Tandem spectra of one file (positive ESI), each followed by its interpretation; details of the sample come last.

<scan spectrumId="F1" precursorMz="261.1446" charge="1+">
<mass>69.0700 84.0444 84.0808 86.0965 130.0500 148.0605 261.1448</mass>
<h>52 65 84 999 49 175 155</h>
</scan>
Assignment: C11H20N2O5, seen as [M+H]+. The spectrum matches Leu-Glu, CC(C)CC(N)C(=O)NC(CCC(=O)O)C(=O)O (MSI level 2). Stereochemistry is not determined. tR 35 s.
Assigned peaks: 69.0700: C5H9+; 84.0444: C4H6NO+; 84.0808: C5H10N+; 86.0965: C5H12N+; 130.0500: C5H8NO3+; 148.0605: C5H10NO4+; 261.1448: C11H21N2O5+ (precursor)

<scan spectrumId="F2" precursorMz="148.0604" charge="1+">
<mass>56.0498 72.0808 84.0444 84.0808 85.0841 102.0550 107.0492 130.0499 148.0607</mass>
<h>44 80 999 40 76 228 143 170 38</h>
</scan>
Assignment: C5H9NO4, seen as [M+H]+. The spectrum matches glutamic acid, O=C(O)C(N)CCC(=O)O (MSI level 2). Class: Organic acids and derivatives > Carboxylic acids and derivatives. Possibly an in-source product of F1. tR 34 s.
Assigned peaks: 56.0498: C3H6N+ (C2H4O4 lost); 84.0444: C4H6NO+ (CH2O2 + H2O lost); 102.0550: C4H8NO2+ (CH2O2 lost); 130.0499: C5H8NO3+ (H2O lost); 148.0607: C5H10NO4+ (precursor)

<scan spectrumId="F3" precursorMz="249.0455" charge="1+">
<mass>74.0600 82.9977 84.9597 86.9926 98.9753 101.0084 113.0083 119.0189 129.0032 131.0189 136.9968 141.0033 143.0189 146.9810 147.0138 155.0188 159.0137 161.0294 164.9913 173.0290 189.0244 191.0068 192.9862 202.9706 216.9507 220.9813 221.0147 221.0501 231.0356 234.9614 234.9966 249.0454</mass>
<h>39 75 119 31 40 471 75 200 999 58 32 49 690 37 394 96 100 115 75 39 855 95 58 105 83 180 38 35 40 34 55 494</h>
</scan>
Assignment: Not annotated. tR 19 s.

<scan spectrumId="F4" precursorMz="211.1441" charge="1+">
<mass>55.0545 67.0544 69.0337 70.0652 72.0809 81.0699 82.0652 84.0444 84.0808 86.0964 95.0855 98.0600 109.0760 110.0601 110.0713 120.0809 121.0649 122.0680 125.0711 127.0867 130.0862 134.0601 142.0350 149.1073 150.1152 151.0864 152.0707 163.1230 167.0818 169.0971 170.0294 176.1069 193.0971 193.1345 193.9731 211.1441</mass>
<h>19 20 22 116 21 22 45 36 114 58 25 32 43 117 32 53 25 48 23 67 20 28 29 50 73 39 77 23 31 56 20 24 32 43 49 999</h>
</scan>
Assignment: Best ion formula, uncertain: C11H19N2O2+. Estimated probability 0.71. tR 33 s.
Assigned peaks: 55.0545: C4H7+; 67.0544: C5H7+; 69.0337: C4H5O+; 70.0652: C4H8N+; 72.0809: C4H10N+; 81.0699: C6H9+; 82.0652: C5H8N+; 84.0444: C4H6NO+; 84.0808: C5H10N+; 86.0964: C5H12N+; 95.0855: C7H11+; 98.0600: C5H8NO+; 109.0760: C6H9N2+; 110.0601: C6H8NO+; 120.0809: C8H10N+ (C3H9NO2 lost); 121.0649: C8H9O+ (C3H10N2O lost); 125.0711: C6H9N2O+ (C5H10O lost); 127.0867: C6H11N2O+ (C5H8O lost); 130.0862: C6H12NO2+ (C5H7N lost); 134.0601: C8H8NO+ (C3H11NO lost); 149.1073: C9H13N2+ (C2H6O2 lost); 150.1152: C9H14N2+•; 151.0864: C8H11N2O+ (C3H8O lost); 152.0707: C8H10NO2+ (C3H9N lost); 163.1230: C10H15N2+ (CH4O2 lost); 167.0818: C8H11N2O2+ (C3H8 lost); 169.0971: C8H13N2O2+ (C3H6 lost); 176.1069: C11H14NO+ (H2O + NH3 lost); 193.1345: C11H17N2O+ (H2O lost); 211.1441: C11H19N2O2+ (precursor)

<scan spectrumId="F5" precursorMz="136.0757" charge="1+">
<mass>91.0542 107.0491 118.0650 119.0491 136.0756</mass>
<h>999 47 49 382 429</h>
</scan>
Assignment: The ion is C8H10NO+. Possibly formed in the source. Estimated probability 1.00. tR 24 s.
Assigned peaks: 91.0542: C7H7+ (CH3NO lost); 107.0491: C7H7O+ (CH3N lost); 118.0650: C8H8N+ (H2O lost); 119.0491: C8H7O+ (NH3 lost); 136.0756: C8H10NO+ (precursor)

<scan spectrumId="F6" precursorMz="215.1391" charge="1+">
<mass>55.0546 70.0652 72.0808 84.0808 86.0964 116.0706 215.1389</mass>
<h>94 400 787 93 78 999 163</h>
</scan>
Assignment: Putatively Valylproline (C10H18N2O3, [M+H]+): CC(C)C(N)C(=O)N1CCCC1C(=O)O. Belongs to Organic acids and derivatives > Carboxylic acids and derivatives. tR 32 s.
Assigned peaks: 55.0546: C4H7+; 70.0652: C4H8N+ pyrrolinium (proline/pyrrolidine immonium); 72.0808: C4H10N+ valine immonium; 84.0808: C5H10N+; 86.0964: C5H12N+; 116.0706: C5H10NO2+ (*N1CCCC1C(=O)O); 215.1389: C10H19N2O3+ (precursor)

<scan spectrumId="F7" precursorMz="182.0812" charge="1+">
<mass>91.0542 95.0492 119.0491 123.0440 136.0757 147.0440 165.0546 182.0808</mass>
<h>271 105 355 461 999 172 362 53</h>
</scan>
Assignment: The ion is C9H12NO3+. Estimated probability 1.00. tR 16 s.
Assigned peaks: 91.0542: C7H7+ (C2H5NO3 lost); 95.0492: C6H7O+ (C3H5NO2 lost); 119.0491: C8H7O+ (CH5NO2 lost); 123.0440: C7H7O2+ (C2H5NO lost); 136.0757: C8H10NO+ (CH2O2 lost); 147.0440: C9H7O2+ (H2O + NH3 lost); 165.0546: C9H9O3+ (NH3 lost); 182.0808: C9H12NO3+ (precursor)

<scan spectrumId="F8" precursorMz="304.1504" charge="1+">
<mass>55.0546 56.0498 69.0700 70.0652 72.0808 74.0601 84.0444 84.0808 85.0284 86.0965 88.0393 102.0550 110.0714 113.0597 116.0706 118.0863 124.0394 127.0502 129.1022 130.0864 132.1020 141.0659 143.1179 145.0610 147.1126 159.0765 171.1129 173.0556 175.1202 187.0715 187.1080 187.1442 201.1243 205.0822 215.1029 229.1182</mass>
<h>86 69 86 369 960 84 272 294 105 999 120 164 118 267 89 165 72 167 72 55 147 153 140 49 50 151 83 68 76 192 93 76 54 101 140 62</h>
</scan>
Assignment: C12H22N3O6+; most likely C12H21N3O6 as [M+H]+. No structure assigned. Estimated probability 0.94. tR 33 s.
Possible structures for C12H21N3O6 [M+H]+ (probability): Gly-Asp-Ile, CCC(C)C(NC(=O)C(CC(=O)O)NC(=O)CN)C(=O)O (8%); Gly-Asp-Leu, CC(C)CC(NC(=O)C(CC(=O)O)NC(=O)CN)C(=O)O (5%); other (87%)
Assigned peaks: 55.0546: C4H7+; 56.0498: C3H6N+; 69.0700: C5H9+; 70.0652: C4H8N+; 72.0808: C4H10N+; 74.0601: C3H8NO+; 84.0444: C4H6NO+; 84.0808: C5H10N+; 85.0284: C4H5O2+; 86.0965: C5H12N+; 88.0393: C3H6NO2+; 102.0550: C4H8NO2+; 110.0714: C5H8N3+; 113.0597: C6H9O2+; 116.0706: C5H10NO2+; 118.0863: C5H12NO2+; 124.0394: C6H6NO2+; 127.0502: C5H7N2O2+; 129.1022: C6H13N2O+; 130.0864: C6H12NO2+; 132.1020: C6H14NO2+; 141.0659: C6H9N2O2+; 143.1179: C7H15N2O+; 145.0610: C5H9N2O3+; 147.1126: C6H15N2O2+; 159.0765: C6H11N2O3+; 171.1129: C8H15N2O2+; 173.0556: C6H9N2O4+; 187.0715: C7H11N2O4+; 187.1080: C8H15N2O3+; 187.1442: C9H19N2O2+; 201.1243: C9H17N2O3+; 205.0822: C7H13N2O5+ (C5H9NO lost); 215.1029: C9H15N2O4+ (C3H7NO2 lost); 229.1182: C10H17N2O4+ (C2H5NO2 lost)

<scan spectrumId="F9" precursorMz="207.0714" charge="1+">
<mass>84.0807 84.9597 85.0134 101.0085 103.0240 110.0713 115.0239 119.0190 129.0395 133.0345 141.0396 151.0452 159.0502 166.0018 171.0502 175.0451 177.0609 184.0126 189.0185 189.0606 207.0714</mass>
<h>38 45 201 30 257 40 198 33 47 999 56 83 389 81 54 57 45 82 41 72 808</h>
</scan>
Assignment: Unknown. tR 18 s.

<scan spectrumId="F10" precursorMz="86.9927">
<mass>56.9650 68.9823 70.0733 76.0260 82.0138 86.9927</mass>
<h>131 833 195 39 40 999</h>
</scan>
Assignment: No annotation. tR 23 s.

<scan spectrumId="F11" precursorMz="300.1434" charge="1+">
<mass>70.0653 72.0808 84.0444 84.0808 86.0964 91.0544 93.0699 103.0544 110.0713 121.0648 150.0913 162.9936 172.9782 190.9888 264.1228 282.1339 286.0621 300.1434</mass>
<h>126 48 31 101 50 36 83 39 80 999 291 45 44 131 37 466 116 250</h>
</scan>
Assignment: C14H22NO6+; most likely C14H21NO6 as [M+H]+. No structure assigned. Estimated probability 0.94. tR 24 s.
Possible structures for C14H21NO6 [M+H]+ (probability): OCC1OC(O)(CNCCc2ccc(O)cc2)C(O)C1O (in silico) (7%); O=C(CNCCc1ccc(O)cc1)C(O)C(O)C(O)CO (in silico) (7%); other (86%)
Assigned peaks: 70.0653: C4H8N+; 72.0808: C4H10N+; 84.0808: C5H10N+; 86.0964: C5H12N+; 93.0699: C7H9+; 121.0648: C8H9O+; 150.0913: C9H12NO+; 282.1339: C14H20NO5+ (H2O lost); 300.1434: C14H22NO6+ (precursor)

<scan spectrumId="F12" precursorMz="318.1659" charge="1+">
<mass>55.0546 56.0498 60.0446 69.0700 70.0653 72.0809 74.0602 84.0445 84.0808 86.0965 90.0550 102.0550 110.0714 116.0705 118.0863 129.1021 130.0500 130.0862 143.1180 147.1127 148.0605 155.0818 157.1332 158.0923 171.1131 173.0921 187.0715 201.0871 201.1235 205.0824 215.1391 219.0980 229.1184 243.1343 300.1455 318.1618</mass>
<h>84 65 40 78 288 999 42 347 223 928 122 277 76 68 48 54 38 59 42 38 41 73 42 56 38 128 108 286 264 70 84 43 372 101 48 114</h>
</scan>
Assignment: C13H24N3O6+; most likely C13H23N3O6 as [M+H]+. No structure assigned. Estimated probability 0.99. tR 31 s.
Assigned peaks: 55.0546: C4H7+; 56.0498: C3H6N+; 60.0446: C2H6NO+; 69.0700: C5H9+; 70.0653: C4H8N+; 72.0809: C4H10N+; 74.0602: C3H8NO+; 84.0445: C4H6NO+; 84.0808: C5H10N+; 86.0965: C5H12N+; 90.0550: C3H8NO2+; 102.0550: C4H8NO2+; 110.0714: C5H8N3+; 116.0705: C5H10NO2+; 118.0863: C5H12NO2+; 129.1021: C6H13N2O+; 130.0862: C6H12NO2+; 143.1180: C7H15N2O+; 148.0605: C5H10NO4+; 155.0818: C7H11N2O2+; 157.1332: C8H17N2O+; 158.0923: C6H12N3O2+; 173.0921: C7H13N2O3+; 187.0715: C7H11N2O4+; 201.0871: C8H13N2O4+; 201.1235: C9H17N2O3+; 205.0824: C7H13N2O5+; 215.1391: C10H19N2O3+; 219.0980: C8H15N2O5+ (C5H9NO lost); 229.1184: C10H17N2O4+ (C3H7NO2 lost); 243.1343: C11H19N2O4+ (C2H5NO2 lost)

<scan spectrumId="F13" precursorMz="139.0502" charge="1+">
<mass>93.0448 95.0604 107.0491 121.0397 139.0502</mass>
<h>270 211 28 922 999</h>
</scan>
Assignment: Level 2: Urocanic acid | C6H6N2O2 | [M+H]+ | C(=CC(=O)O)c1cnc[nH]1. tR 25 s.
Assigned peaks: 93.0448: C5H5N2+ (CH2O2 lost); 95.0604: C5H7N2+ (CO2 lost); 121.0397: C6H5N2O+ (H2O lost); 139.0502: C6H7N2O2+ (precursor)

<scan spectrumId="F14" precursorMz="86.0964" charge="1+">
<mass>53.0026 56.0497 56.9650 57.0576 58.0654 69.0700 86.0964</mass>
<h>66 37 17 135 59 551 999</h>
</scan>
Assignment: The ion is C5H12N+. Estimated probability 1.00. tR 20 s.
Assigned peaks: 56.0497: C3H6N+ (C2H6 lost); 58.0654: C3H8N+ (C2H4 lost); 69.0700: C5H9+ (NH3 lost); 86.0964: C5H12N+ (precursor)

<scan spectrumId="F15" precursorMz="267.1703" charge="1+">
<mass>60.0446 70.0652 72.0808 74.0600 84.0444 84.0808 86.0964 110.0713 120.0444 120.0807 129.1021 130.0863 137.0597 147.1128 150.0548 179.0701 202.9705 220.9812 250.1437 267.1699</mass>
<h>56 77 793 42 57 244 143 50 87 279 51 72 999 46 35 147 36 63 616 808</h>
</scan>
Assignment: The ion is C14H23N2O3+. Class: Phenols. Estimated probability 0.99. tR 34 s.
Assigned peaks: 60.0446: C2H6NO+; 70.0652: C4H8N+; 72.0808: C4H10N+; 74.0600: C3H8NO+; 84.0444: C4H6NO+; 84.0808: C5H10N+; 86.0964: C5H12N+; 120.0444: C7H6NO+; 120.0807: C8H10N+; 129.1021: C6H13N2O+; 130.0863: C6H12NO2+; 137.0597: C8H9O2+; 147.1128: C6H15N2O2+; 179.0701: C10H11O3+ (C4H12N2 lost); 250.1437: C14H20NO3+ (NH3 lost); 267.1699: C14H23N2O3+ (precursor)

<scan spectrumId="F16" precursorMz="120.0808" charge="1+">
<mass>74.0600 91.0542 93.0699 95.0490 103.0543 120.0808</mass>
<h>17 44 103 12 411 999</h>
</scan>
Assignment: The ion is C8H10N+. Possibly formed in the source. Estimated probability 1.00. tR 33 s.
Assigned peaks: 91.0542: C7H7+ (CH3N lost); 93.0699: C7H9+ (HCN lost); 103.0543: C8H7+ (NH3 lost); 120.0808: C8H10N+ (precursor)

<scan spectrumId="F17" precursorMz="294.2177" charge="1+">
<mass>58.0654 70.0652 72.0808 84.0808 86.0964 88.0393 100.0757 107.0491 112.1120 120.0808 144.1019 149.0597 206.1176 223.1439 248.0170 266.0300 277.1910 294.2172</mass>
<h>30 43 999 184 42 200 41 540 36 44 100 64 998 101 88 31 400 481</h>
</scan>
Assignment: The ion is C16H28N3O2+. Estimated probability 0.99. tR 28 s.
Assigned peaks: 70.0652: C4H8N+; 72.0808: C4H10N+; 84.0808: C5H10N+; 86.0964: C5H12N+; 88.0393: C3H6NO2+; 100.0757: C5H10NO+; 107.0491: C7H7O+; 120.0808: C8H10N+; 144.1019: C7H14NO2+; 149.0597: C9H9O2+; 206.1176: C12H16NO2+ (C4H12N2 lost); 223.1439: C12H19N2O2+ (C4H9N lost); 277.1910: C16H25N2O2+ (NH3 lost); 294.2172: C16H28N3O2+ (precursor)

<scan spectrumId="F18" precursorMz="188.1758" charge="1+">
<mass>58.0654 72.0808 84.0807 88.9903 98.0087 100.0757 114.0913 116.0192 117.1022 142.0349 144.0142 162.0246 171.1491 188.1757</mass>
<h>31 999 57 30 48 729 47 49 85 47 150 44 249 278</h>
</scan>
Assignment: Tentative: N1-Acetylspermidine (C9H21N3O, [M+H]+), CC(=O)NCCCNCCCCN, or a close isomer. tR 17 s.
Assigned peaks: 58.0654: C3H8N+; 72.0808: C4H10N+; 84.0807: C5H10N+; 100.0757: C5H10NO+ (C4H12N2 lost); 114.0913: C6H12NO+ (C3H10N2 lost); 117.1022: C5H13N2O+ (C4H9N lost); 171.1491: C9H19N2O+ (NH3 lost); 188.1757: C9H22N3O+ (precursor)

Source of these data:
Source: Mus musculus
MS platform: Q Exactive
Study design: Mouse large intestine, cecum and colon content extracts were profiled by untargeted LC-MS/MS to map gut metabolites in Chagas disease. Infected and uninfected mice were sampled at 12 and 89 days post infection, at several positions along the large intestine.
Material: colon contents
Treatment: Trypanosoma cruzi infection
Method: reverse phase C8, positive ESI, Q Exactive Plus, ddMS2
Time: 89 days post infection
Project: Mice GIMap Large-Intestine Positive
